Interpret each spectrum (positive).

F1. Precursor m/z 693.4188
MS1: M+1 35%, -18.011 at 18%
1) 141.052 (3%)
2) 499.376 (22%) (C30H52NaO4+)
3) 500.379 (4%)
4) 517.386 (100%) (C30H54NaO5+)
5) 518.390 (19%)
6) 693.419 (56%) (C36H62NaO11+ precursor)
Call: Likely formula C36H62O11 ([M+Na]+, ion C36H62NaO11+). Estimated probability 0.94. Elutes at 229 s. CE 30.

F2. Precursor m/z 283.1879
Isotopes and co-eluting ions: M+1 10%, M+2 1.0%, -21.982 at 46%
1) 69.070 (1%) (C5H9+)
2) 81.070 (1%) (C6H9+)
3) 83.085 (1%) (C6H11+)
4) 95.085 (2%) (C7H11+)
5) 107.085 (1%) (C8H11+)
6) 109.101 (1%) (C8H13+)
7) 121.101 (1%) (C9H13+)
8) 125.096 (1%) (C8H13O+)
9) 135.117 (1%) (C10H15+)
10) 283.188 (100%) (C14H28NaO4+ precursor)
Call: Likely formula C14H28O4 ([M+Na]+, ion C14H28NaO4+). Estimated probability 0.96. Elutes at 226 s. CE 30.

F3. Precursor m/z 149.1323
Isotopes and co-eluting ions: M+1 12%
1) 55.054 (3%) (C4H7+ (loss of C7H10))
2) 69.070 (9%) (C5H9+ (loss of C6H8))
3) 79.054 (4%) (C6H7+ (loss of C5H10))
4) 81.070 (9%) (C6H9+ (loss of C5H8))
5) 93.070 (35%) (C7H9+ (loss of C4H8))
6) 105.070 (2%)
7) 107.086 (57%) (C8H11+ (loss of C3H6))
8) 108.088 (2%)
9) 121.101 (34%) (C9H13+ (loss of C2H4))
10) 149.132 (100%) (C11H17+ precursor)
Call: The ion is C11H17+. Estimated probability 1.00. Elutes at 202 s. CE 30.

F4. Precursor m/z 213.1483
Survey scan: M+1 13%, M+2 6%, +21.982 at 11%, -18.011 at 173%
1) 67.054 (68%) (C5H7+)
2) 81.070 (100%) (C6H9+)
3) 93.070 (61%) (C7H9+)
4) 107.086 (35%) (C8H11+)
5) 145.101 (38%) (C11H13+ (loss of CH8O3))
6) 149.133 (87%) (C11H17+ (loss of CH2O2 + H2O))
7) 157.101 (46%)
8) 159.117 (34%) (C12H15+ (loss of 3 H2O))
9) 171.117 (53%)
10) 195.138 (40%) (C12H19O2+ (loss of H2O))
Call: The ion is best explained as C12H21O3+. Elutes at 223 s. CE 30.

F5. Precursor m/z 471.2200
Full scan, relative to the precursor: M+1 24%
1) 95.086 (3%) (C7H11+)
2) 109.101 (2%)
3) 144.102 (5%)
4) 201.164 (3%) (C15H21+)
5) 333.080 (59%) (C11H18NaO10+)
6) 334.084 (4%)
7) 335.095 (40%) (C11H20NaO10+)
8) 336.099 (2%)
9) 453.340 (4%)
10) 471.220 (100%) (C21H36NaO10+ precursor)
Call: Likely formula C21H36O10 ([M+Na]+, ion C21H36NaO10+). Estimated probability 0.94. Elutes at 209 s. CE 30.
Structure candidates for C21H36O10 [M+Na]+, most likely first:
- CC(C)=CCCC(C)=CCOC1OC(COC2OC(CO)C(O)C2O)C(O)C(O)C1O (9%)
- Linalyl beta-vicianoside, C=CC(C)(CCC=C(C)C)OC1OC(COC2OCC(O)C(O)C2O)C(O)C(O)C1O (6%)
- C=CC(C)(CCC=C(C)C)OC1OC(COC2OC(CO)C(O)C2O)C(O)C(O)C1O (5%)
- C=CC(C)(CCC=C(C)C)OC1OC(COC2OCC(O)(CO)C2O)C(O)C(O)C1O (4%)
- none of these (76%)

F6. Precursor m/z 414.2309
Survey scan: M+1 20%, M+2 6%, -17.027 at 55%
1) 107.086 (5%) (C8H11+)
2) 132.011 (44%) (C4H6NO2S+)
3) 146.027 (4%)
4) 221.154 (5%) (C14H21O2+)
5) 228.105 (35%) (C11H18NO2S+)
6) 296.168 (10%) (C16H26NO2S+)
7) 324.163 (6%) (C17H26NO3S+ (loss of C4H10O2))
8) 342.173 (100%) (C17H28NO4S+ (loss of C4H8O))
9) 343.177 (11%)
10) 414.234 (33%) (C21H36NO5S+ precursor)
Call: Likely formula C21H35NO5S ([M+H]+, ion C21H36NO5S+). Estimated probability 0.71. Elutes at 220 s. CE 30.

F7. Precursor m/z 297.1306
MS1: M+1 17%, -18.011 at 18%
1) 81.070 (6%) (C6H9+)
2) 221.115 (29%) (C11H18NaO3+ (loss of C2H4O3))
3) 257.047 (6%)
4) 265.106 (8%)
5) 275.058 (10%)
6) 279.078 (5%)
7) 279.121 (100%) (C13H20NaO5+ (loss of H2O))
8) 279.157 (13%)
9) 280.124 (6%)
10) 297.130 (55%) (C13H22NaO6+ precursor)
Call: Likely formula C13H22O6 ([M+Na]+, ion C13H22NaO6+). Estimated probability 0.97. Elutes at 211 s. CE 30.

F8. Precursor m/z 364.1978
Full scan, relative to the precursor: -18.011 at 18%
1) 136.062 (11%) (C5H6N5+)
2) 151.112 (4%) (C10H15O+)
3) 152.057 (24%) (C5H6N5O+)
4) 302.161 (39%) (C15H20N5O2+ (loss of C2H6O2))
5) 303.164 (4%)
6) 320.172 (15%) (C15H22N5O3+ (loss of C2H4O))
7) 328.177 (21%) (C17H22N5O2+ (loss of 2 H2O))
8) 346.188 (31%) (C17H24N5O3+ (loss of H2O))
9) 347.188 (6%)
10) 364.198 (100%) (C17H26N5O4+ precursor)
Call: Likely formula C17H25N5O4 ([M+H]+, ion C17H26N5O4+). Estimated probability 0.83. Elutes at 203 s. CE 30.
Structure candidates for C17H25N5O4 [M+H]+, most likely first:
- O=C(O)CCCCCCCCCCC(=O)Nc1nc2[nH]cnc2c(=O)[nH]1 (in silico) (18%)
- none of these (82%)

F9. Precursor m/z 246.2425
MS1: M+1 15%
1) 57.070 (1%) (C4H9+)
2) 70.065 (1%)
3) 88.076 (3%)
4) 102.092 (1%)
5) 106.086 (3%)
6) 228.232 (4%) (C14H30NO+ (loss of H2O))
7) 246.243 (100%) (C14H32NO2+ precursor)
Call: The ion is C14H32NO2+. Estimated probability 1.00. Elutes at 205 s. CE 30.

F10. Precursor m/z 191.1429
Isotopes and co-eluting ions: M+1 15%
1) 69.034 (8%) (C4H5O+)
2) 95.086 (6%) (C7H11+ (loss of C6H8O))
3) 107.086 (9%) (C8H11+ (loss of C5H8O))
4) 121.101 (8%) (C9H13+ (loss of C4H6O))
5) 133.101 (22%) (C10H13+ (loss of C3H6O))
6) 135.081 (9%) (C9H11O+ (loss of C4H8))
7) 149.096 (7%) (C10H13O+ (loss of C3H6))
8) 149.132 (7%) (C11H17+ (loss of C2H2O))
9) 173.133 (28%) (C13H17+ (loss of H2O))
10) 191.143 (100%) (C13H19O+ precursor)
Call: The ion is C13H19O+. Estimated probability 1.00. Elutes at 209 s. CE 30.

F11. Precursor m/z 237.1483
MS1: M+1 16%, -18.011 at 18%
1) 81.070 (4%) (C6H9+)
2) 95.086 (4%) (C7H11+)
3) 109.065 (4%) (C7H9O+)
4) 121.101 (4%) (C9H13+)
5) 159.117 (18%) (C12H15+ (loss of C2H6O3))
6) 163.076 (4%) (C10H11O2+ (loss of C4H10O))
7) 177.128 (7%) (C12H17O+ (loss of C2H4O2))
8) 181.086 (11%) (C10H13O3+ (loss of C4H8))
9) 219.138 (9%) (C14H19O2+ (loss of H2O))
10) 237.149 (100%) (C14H21O3+ precursor)
Call: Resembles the [M+H]+ spectrum of Walleminone (C=C1CC(O)C(O)C(C)C(=O)CC2C1CC2(C)C, m/z 253.1798); the precursor differs by -CH4. That gives C14H20O3 ([M+H]+). Treat the relationship as a lead only. Elutes at 209 s. CE 30.

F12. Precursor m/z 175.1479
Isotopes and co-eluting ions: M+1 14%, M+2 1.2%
1) 55.054 (2%) (C4H7+)
2) 69.070 (6%) (C5H9+)
3) 81.070 (3%) (C6H9+ (loss of C7H10))
4) 95.086 (3%) (C7H11+ (loss of C6H8))
5) 105.070 (6%) (C8H9+ (loss of C5H10))
6) 107.086 (2%) (C8H11+ (loss of C5H8))
7) 119.086 (31%) (C9H11+ (loss of C4H8))
8) 133.101 (32%) (C10H13+ (loss of C3H6))
9) 147.117 (4%) (C11H15+ (loss of C2H4))
10) 175.148 (100%) (C13H19+ precursor)
Call: The ion is C13H19+. Estimated probability 1.00. Elutes at 206 s. CE 30.

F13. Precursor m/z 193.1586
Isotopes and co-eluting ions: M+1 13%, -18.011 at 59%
1) 95.086 (30%) (C7H11+ (loss of C6H10O))
2) 109.101 (48%) (C8H13+ (loss of C5H8O))
3) 119.086 (32%) (C9H11+ (loss of C4H10O))
4) 121.101 (22%) (C9H13+ (loss of C4H8O))
5) 123.081 (20%) (C8H11O+ (loss of C5H10))
6) 133.101 (28%) (C10H13+ (loss of C3H8O))
7) 135.117 (67%) (C10H15+ (loss of C3H6O))
8) 137.096 (22%) (C9H13O+ (loss of C4H8))
9) 175.148 (47%) (C13H19+ (loss of H2O))
10) 193.159 (100%) (C13H21O+ precursor)
Call: The ion is C13H21O+. Estimated probability 1.00. Elutes at 207 s. CE 30.

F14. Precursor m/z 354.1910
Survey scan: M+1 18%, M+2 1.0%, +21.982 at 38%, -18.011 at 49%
1) 86.096 (70%) (C5H12N+)
2) 117.070 (12%) (C9H9+)
3) 135.080 (16%) (C9H11O+)
4) 163.075 (25%) (C10H11O2+)
5) 181.086 (14%) (C10H13O3+)
6) 205.086 (100%) (C12H13O3+)
7) 290.175 (71%) (C17H24NO3+ (loss of CH2O2 + H2O))
8) 308.186 (47%) (C17H26NO4+ (loss of CH2O2))
9) 323.093 (13%)
10) 336.181 (13%) (C18H26NO5+ (loss of H2O))
Call: Likely formula C18H27NO6 ([M+H]+, ion C18H28NO6+). Likely class: Carboxylic acids and derivatives. Estimated probability 0.94. Elutes at 197 s. CE 30.
Structure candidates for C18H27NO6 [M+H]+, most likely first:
- CCC(C)C(NC(=O)CC1CCC(=O)C1CC=CCC(=O)O)C(=O)O (47%)
- none of these (53%)

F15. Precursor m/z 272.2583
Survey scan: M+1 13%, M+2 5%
1) 86.060 (6%) (C4H8NO+)
2) 100.076 (7%) (C5H10NO+)
3) 137.060 (5%)
4) 138.063 (3%)
5) 254.248 (100%) (C16H32NO+ (loss of H2O))
6) 255.251 (9%)
7) 272.259 (67%) (C16H34NO2+ precursor)
Call: Likely formula C16H33NO2 ([M+H]+, ion C16H34NO2+). Estimated probability 0.79. Elutes at 229 s. CE 30.
Structure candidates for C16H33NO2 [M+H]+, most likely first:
- CCCCCCCCCCCCN1CCOC(O)C1 (in silico) (11%)
- none of these (89%)

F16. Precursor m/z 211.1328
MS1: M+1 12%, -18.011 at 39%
1) 81.070 (50%) (C6H9+)
2) 91.054 (19%) (C7H7+)
3) 105.070 (27%) (C8H9+)
4) 119.086 (31%) (C9H11+ (loss of C3H8O3))
5) 121.101 (22%) (C9H13+ (loss of C3H6O3))
6) 123.117 (34%) (C9H15+ (loss of C3H4O3))
7) 147.117 (100%) (C11H15+ (loss of CH2O2 + H2O))
8) 157.101 (25%) (C12H13+ (loss of 3 H2O))
9) 165.127 (30%) (C11H17O+ (loss of CH2O2))
10) 175.112 (27%) (C12H15O+ (loss of 2 H2O))
Call: The ion is C12H19O3+. Estimated probability 1.00. Elutes at 210 s. CE 30.

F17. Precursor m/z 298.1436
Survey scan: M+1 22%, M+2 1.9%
1) 105.070 (13%) (C8H9+)
2) 145.028 (16%) (C9H5O2+)
3) 177.055 (100%) (C10H9O3+)
4) 178.058 (5%)
5) 298.143 (55%) (C18H20NO3+ precursor)
Call: The ion is C18H20NO3+. Likely class: Cinnamic acids and derivatives. Estimated probability 1.00. Elutes at 218 s. CE 30.

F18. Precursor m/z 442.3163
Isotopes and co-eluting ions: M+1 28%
1) 69.070 (4%) (C5H9+)
2) 81.070 (3%)
3) 86.096 (100%) (C5H12N+)
4) 95.085 (4%)
5) 132.102 (51%) (C6H14NO2+)
6) 133.102 (4%)
7) 136.062 (3%)
8) 275.201 (11%)
9) 406.296 (3%)
10) 424.307 (10%) (C24H42NO5+ (loss of H2O))
Call: Likely formula C24H43NO6 ([M+H]+, ion C24H44NO6+). Estimated probability 0.95. Elutes at 203 s. CE 30.

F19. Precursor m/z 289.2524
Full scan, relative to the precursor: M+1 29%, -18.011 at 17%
1) 69.070 (22%) (C5H9+)
2) 81.070 (43%) (C6H9+)
3) 95.086 (33%) (C7H11+)
4) 107.086 (21%) (C8H11+)
5) 109.101 (27%) (C8H13+)
6) 121.101 (22%) (C9H13+)
7) 123.117 (30%) (C9H15+)
8) 149.133 (23%) (C11H17+)
9) 228.232 (42%)
10) 289.252 (100%) (C20H33O+ precursor)
Call: The ion is C20H33O+. Estimated probability 1.00. Elutes at 213 s. CE 30.

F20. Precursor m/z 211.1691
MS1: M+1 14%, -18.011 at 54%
1) 95.086 (31%) (C7H11+)
2) 109.101 (100%) (C8H13+)
3) 110.105 (21%)
4) 119.086 (24%)
5) 133.101 (19%) (C10H13+ (loss of C3H10O2))
6) 135.117 (82%) (C10H15+ (loss of C3H8O2))
7) 136.120 (25%)
8) 137.096 (21%) (C9H13O+ (loss of C4H10O))
9) 175.148 (29%) (C13H19+ (loss of 2 H2O))
10) 193.159 (30%) (C13H21O+ (loss of H2O))
Call: The ion is C13H23O2+. Estimated probability 1.00. Elutes at 206 s. CE 30.

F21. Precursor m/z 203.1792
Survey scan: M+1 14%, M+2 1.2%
1) 81.070 (6%) (C6H9+)
2) 95.086 (9%) (C7H11+)
3) 105.070 (9%) (C8H9+ (loss of C7H14))
4) 109.101 (7%) (C8H13+ (loss of C7H10))
5) 119.086 (19%) (C9H11+ (loss of C6H12))
6) 121.101 (6%) (C9H13+ (loss of C6H10))
7) 133.101 (22%) (C10H13+ (loss of C5H10))
8) 147.117 (28%) (C11H15+ (loss of C4H8))
9) 161.133 (18%) (C12H17+ (loss of C3H6))
10) 203.179 (100%) (C15H23+ precursor)
Call: The ion is C15H23+. Estimated probability 1.00. Elutes at 214 s. CE 30.

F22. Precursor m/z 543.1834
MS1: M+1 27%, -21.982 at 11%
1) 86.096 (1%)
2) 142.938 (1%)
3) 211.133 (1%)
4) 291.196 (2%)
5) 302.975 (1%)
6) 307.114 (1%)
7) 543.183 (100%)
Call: No confident match or formula. Elutes at 219 s. CE 30.

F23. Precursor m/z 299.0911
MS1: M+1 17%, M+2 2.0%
1) 177.055 (2%) (C10H9O3+)
2) 239.069 (1%)
3) 243.102 (1%) (C15H15O3+ (loss of C2O2))
4) 284.068 (5%) (C16H12O5+•)
5) 299.091 (100%) (C17H15O5+ precursor)
Call: Likely formula C17H14O5 ([M+H]+, ion C17H15O5+). Estimated probability 0.98. Elutes at 222 s. CE 30.

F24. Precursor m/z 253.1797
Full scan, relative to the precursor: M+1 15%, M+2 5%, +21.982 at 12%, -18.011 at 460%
1) 67.054 (64%) (C5H7+)
2) 79.054 (63%) (C6H7+)
3) 81.070 (88%) (C6H9+)
4) 93.070 (100%) (C7H9+)
5) 95.085 (68%) (C7H11+)
6) 107.086 (78%) (C8H11+)
7) 121.101 (93%) (C9H13+)
8) 133.101 (48%) (C10H13+)
9) 235.169 (59%) (C15H23O2+ (loss of H2O))
10) 253.181 (78%) (C15H25O3+ precursor)
Call: The ion is C15H25O3+. Estimated probability 1.00. Elutes at 225 s. CE 30.

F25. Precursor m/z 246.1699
1) 57.070 (26%) (C4H9+)
2) 70.065 (34%)
3) 88.076 (100%)
4) 102.091 (25%)
5) 106.086 (83%)
6) 184.206 (39%)
7) 228.232 (99%)
Call: The ion is C12H24NO4+. Another ion of the same compound would help confirm this. Estimated probability 0.98. Elutes at 211 s. CE 30.

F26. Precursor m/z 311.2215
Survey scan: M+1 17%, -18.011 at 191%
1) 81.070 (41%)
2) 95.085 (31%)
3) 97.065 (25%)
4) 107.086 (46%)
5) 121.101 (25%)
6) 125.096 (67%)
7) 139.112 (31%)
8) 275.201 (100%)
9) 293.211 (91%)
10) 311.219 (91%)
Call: Unassigned. Elutes at 230 s. CE 30.

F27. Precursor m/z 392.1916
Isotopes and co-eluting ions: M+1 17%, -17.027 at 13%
1) 93.070 (20%) (C7H9+)
2) 121.065 (21%) (C8H9O+)
3) 136.062 (45%)
4) 137.059 (15%) (C8H9O2+)
5) 189.128 (15%) (C13H17O+)
6) 193.122 (15%) (C12H17O2+)
7) 207.138 (27%) (C13H19O2+)
8) 217.122 (67%) (C14H17O2+)
9) 235.133 (100%) (C14H19O3+)
10) 253.144 (60%) (C14H21O4+)
Call: The ion is C17H30NO9+. Another ion of the same compound would help confirm this. Estimated probability 0.94. Elutes at 199 s. CE 30.

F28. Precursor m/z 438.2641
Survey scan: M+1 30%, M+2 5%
1) 103.054 (1%) (C8H7+)
2) 107.049 (2%) (C7H7O+)
3) 131.049 (2%) (C9H7O+)
4) 144.066 (1%)
5) 200.128 (2%) (C10H18NO3+)
6) 272.201 (2%) (C18H26NO+)
7) 290.212 (4%) (C18H28NO2+)
8) 420.254 (21%) (C27H34NO3+ (loss of H2O))
9) 421.257 (4%)
10) 438.264 (100%) (C27H36NO4+ precursor)
Call: Best ion formula, uncertain: C27H36NO4+. Estimated probability 0.50. Elutes at 229 s. CE 30.

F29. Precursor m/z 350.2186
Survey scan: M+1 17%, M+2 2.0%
1) 136.062 (100%) (C5H6N5+)
2) 137.065 (11%)
3) 332.208 (7%) (C17H26N5O2+ (loss of H2O))
4) 333.212 (4%)
5) 350.219 (57%) (C17H28N5O3+ precursor)
Call: Best ion formula, uncertain: C17H28N5O3+. Estimated probability 0.65. Elutes at 198 s. CE 30.

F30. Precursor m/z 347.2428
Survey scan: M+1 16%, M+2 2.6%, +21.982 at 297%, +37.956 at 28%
1) 60.044 (21%)
2) 81.070 (18%) (C6H9+)
3) 91.054 (100%) (C7H7+)
4) 95.086 (15%) (C7H11+)
5) 107.086 (16%) (C8H11+)
6) 136.062 (15%)
7) 168.996 (24%)
8) 275.201 (35%) (C18H27O2+ (loss of H8O4))
9) 293.211 (23%) (C18H29O3+ (loss of 3 H2O))
10) 330.205 (14%)
Call: Likely formula C18H34O6 ([M+H]+, ion C18H35O6+). Estimated probability 0.96. Elutes at 204 s. CE 30.

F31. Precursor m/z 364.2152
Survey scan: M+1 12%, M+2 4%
1) 81.070 (31%) (C6H9+)
2) 95.086 (46%) (C7H11+)
3) 161.133 (85%) (C12H17+)
4) 176.143 (66%) (C12H18N+)
5) 179.143 (100%) (C12H19O+)
6) 188.071 (30%)
7) 197.153 (36%) (C12H21O2+)
8) 225.185 (23%) (C14H25O2+)
9) 236.162 (21%)
10) 243.195 (27%) (C14H27O3+)
Call: Best ion formula, uncertain: C17H34NO5S+. Estimated probability 0.70. Elutes at 217 s. CE 30.

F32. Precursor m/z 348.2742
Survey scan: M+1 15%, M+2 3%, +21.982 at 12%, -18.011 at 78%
1) 60.044 (100%) (C2H6NO+)
2) 81.070 (5%) (C6H9+)
3) 91.054 (13%) (C7H7+)
4) 95.085 (5%) (C7H11+)
5) 156.101 (7%) (C8H14NO2+)
6) 256.263 (7%) (C16H34NO+ (loss of C2H4O4))
7) 296.259 (9%)
8) 314.269 (53%)
9) 315.274 (7%)
10) 331.189 (13%)
Call: Likely formula C18H37NO5 ([M+H]+, ion C18H38NO5+). Estimated probability 0.94. Elutes at 221 s. CE 30.

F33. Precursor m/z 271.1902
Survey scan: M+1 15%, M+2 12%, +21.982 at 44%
1) 81.070 (8%) (C6H9+)
2) 123.117 (7%) (C9H15+)
3) 147.117 (34%) (C11H15+)
4) 165.128 (21%) (C11H17O+)
5) 175.112 (8%) (C12H15O+ (loss of C3H12O3))
6) 193.122 (7%) (C12H17O2+ (loss of C3H10O2))
7) 211.133 (27%) (C12H19O3+ (loss of C3H8O))
8) 229.144 (100%) (C12H21O4+ (loss of C3H6))
9) 230.147 (6%)
10) 243.077 (7%)
Call: Likely formula C15H26O4 ([M+H]+, ion C15H27O4+). Estimated probability 0.96. Elutes at 210 s. CE 30.

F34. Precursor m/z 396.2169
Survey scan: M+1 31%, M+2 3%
1) 103.054 (5%) (C8H7+)
2) 107.049 (5%) (C7H7O+)
3) 131.049 (7%) (C9H7O+)
4) 158.081 (2%) (C7H12NO3+)
5) 230.154 (9%) (C15H20NO+)
6) 248.165 (5%) (C15H22NO2+)
7) 378.206 (42%) (C24H28NO3+ (loss of H2O))
8) 379.209 (6%)
9) 396.216 (100%) (C24H30NO4+ precursor)
Call: Best ion formula, uncertain: C24H30NO4+. Estimated probability 0.80. Elutes at 212 s. CE 30.

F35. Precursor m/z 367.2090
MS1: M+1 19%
1) 225.111 (1%)
2) 321.205 (1%)
3) 349.198 (1%) (C18H30NaO5+ (loss of H2O))
4) 367.209 (100%) (C18H32NaO6+ precursor)
Call: The ion is C18H32NaO6+. Estimated probability 0.99. Elutes at 205 s. CE 30.
Structure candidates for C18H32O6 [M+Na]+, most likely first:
- 10,11-dihydroxy-9,12-dioxooctadecanoic acid, CCCCCCC(=O)C(O)C(O)C(=O)CCCCCCCC(=O)O (24%)
- delta14-9-PhytoF, CCC(O)C=CC(O)C1CC(O)C(CCCCCCCC(=O)O)O1 (5%)
- none of these (71%)

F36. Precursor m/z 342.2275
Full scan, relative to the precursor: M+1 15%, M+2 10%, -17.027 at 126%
1) 86.060 (8%) (C4H8NO+)
2) 116.107 (10%) (C6H14NO+)
3) 143.107 (5%) (C8H15O2+)
4) 208.133 (5%) (C12H18NO2+)
5) 214.180 (10%) (C12H24NO2+)
6) 226.144 (31%) (C12H20NO3+)
7) 244.154 (100%) (C12H22NO4+ (loss of C6H10O))
8) 245.158 (7%)
9) 324.219 (5%)
10) 342.232 (12%)
Call: Best ion formula, uncertain: C18H32NO5+. Estimated probability 0.82. Elutes at 216 s. CE 30.

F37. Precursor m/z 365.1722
1) 81.070 (21%) (C6H9+)
2) 95.086 (31%) (C7H11+)
3) 161.132 (49%) (C12H17+)
4) 179.143 (45%) (C12H19O+)
5) 236.162 (100%)
6) 237.166 (25%)
7) 266.136 (26%)
8) 319.152 (21%)
9) 342.988 (87%)
10) 347.185 (29%)
Call: The ion is C18H30KO5+. Another ion of the same compound would help confirm this. Estimated probability 0.97. Elutes at 219 s. CE 30.

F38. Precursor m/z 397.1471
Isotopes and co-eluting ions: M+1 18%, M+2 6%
1) 127.000 (2%) (C3H4NaO4+)
2) 152.057 (4%)
3) 210.185 (2%)
4) 249.146 (10%) (C13H22NaO3+)
5) 268.191 (2%)
6) 293.136 (26%) (C14H22NaO5+)
7) 294.139 (2%)
8) 311.147 (5%) (C14H24NaO6+ (loss of C3H2O3))
9) 353.157 (11%) (C16H26NaO7+ (loss of CO2))
10) 397.149 (100%) (C17H26NaO9+ precursor)
Call: Likely formula C17H26O9 ([M+Na]+, ion C17H26NaO9+). Estimated probability 0.96. Elutes at 198 s. CE 30.
Structure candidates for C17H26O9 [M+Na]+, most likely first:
- CC(CC=CCC(C)C(CC(=O)O)OC(=O)CC(=O)O)C(O)CC(=O)O (50%)
- none of these (50%)

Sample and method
Organism: Medicago sativa (alfalfa silage)
Mass spectrometer: Thermo Orbitrap Exploris 120
Method: positive mode
Treatment: no inoculation (water spray control)
Material: alfalfa silage
This injection: chromatography: Reversed phase; Phenomenex Kinetex HILIC (50 x 2.1 mm, 2.6 μm); sample source: CK Silage; factor: No inoculation
Study: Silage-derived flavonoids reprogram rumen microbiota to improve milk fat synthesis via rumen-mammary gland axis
